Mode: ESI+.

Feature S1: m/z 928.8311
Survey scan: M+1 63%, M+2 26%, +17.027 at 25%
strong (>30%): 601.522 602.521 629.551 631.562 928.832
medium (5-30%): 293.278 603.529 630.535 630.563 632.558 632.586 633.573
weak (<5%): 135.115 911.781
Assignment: The ion is C59H110NO6+. Likely class: Glycerolipids. Observed at 9.0 min. Energy setting: 20.
Assigned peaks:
601.522 C39H69O4+
629.551 C41H73O4+
630.563 C37H76NO6+
631.562 C41H75O4+
632.558 C40H74NO4+
632.586 C37H78NO6+
928.832 C59H110NO6+ precursor

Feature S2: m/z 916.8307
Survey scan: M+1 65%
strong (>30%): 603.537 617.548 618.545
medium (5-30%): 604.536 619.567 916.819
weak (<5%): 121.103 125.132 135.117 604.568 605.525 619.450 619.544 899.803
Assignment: The ion is C58H110NO6+. Likely class: Glycerolipids. Observed at 9.1 min. Energy setting: 20.
Assigned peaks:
603.537 C39H71O4+
604.568 C39H74NO3+
617.548 C40H73O4+
618.545 C39H72NO4+
619.567 C40H75O4+

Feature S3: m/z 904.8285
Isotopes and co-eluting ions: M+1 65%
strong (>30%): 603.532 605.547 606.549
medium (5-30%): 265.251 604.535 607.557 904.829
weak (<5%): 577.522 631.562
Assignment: The ion is C57H110NO6+. Likely class: Glycerolipids. Observed at 9.3 min. Energy setting: 20.
Assigned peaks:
265.251 C18H33O+
603.532 C39H71O4+
605.547 C39H73O4+
631.562 C41H75O4+
904.829 C57H110NO6+ precursor

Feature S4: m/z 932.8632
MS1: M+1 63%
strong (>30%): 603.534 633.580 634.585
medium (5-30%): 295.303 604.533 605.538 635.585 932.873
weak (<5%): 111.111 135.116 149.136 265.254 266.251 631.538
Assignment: The ion is C59H114NO6+. Likely class: Glycerolipids. Observed at 9.8 min. Energy setting: 20.
Assigned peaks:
265.254 C18H33O+
603.534 C39H71O4+
604.533 C38H70NO4+
633.580 C41H77O4+
932.873 C59H114NO6+ precursor

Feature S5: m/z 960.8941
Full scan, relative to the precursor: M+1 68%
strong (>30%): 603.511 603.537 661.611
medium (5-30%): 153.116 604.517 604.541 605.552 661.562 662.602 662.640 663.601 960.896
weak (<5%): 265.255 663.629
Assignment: Lipid: TG 58:2 (C61H114O6, [M+NH4]+). Observed at 10.3 min. Energy setting: 20.
Assigned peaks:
603.537 C39H71O4+
605.552 C39H73O4+
661.611 C43H81O4+
662.640 C43H84NO3+
960.896 C61H118NO6+ precursor

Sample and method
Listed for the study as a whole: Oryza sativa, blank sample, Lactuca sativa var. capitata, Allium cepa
Mass spectrometer: Waters Xevo G2 Q-Tof
Sample metadata: tissue: fruit storage parenchyma(fruit flesh); organism: Cucurbita maxima
Title: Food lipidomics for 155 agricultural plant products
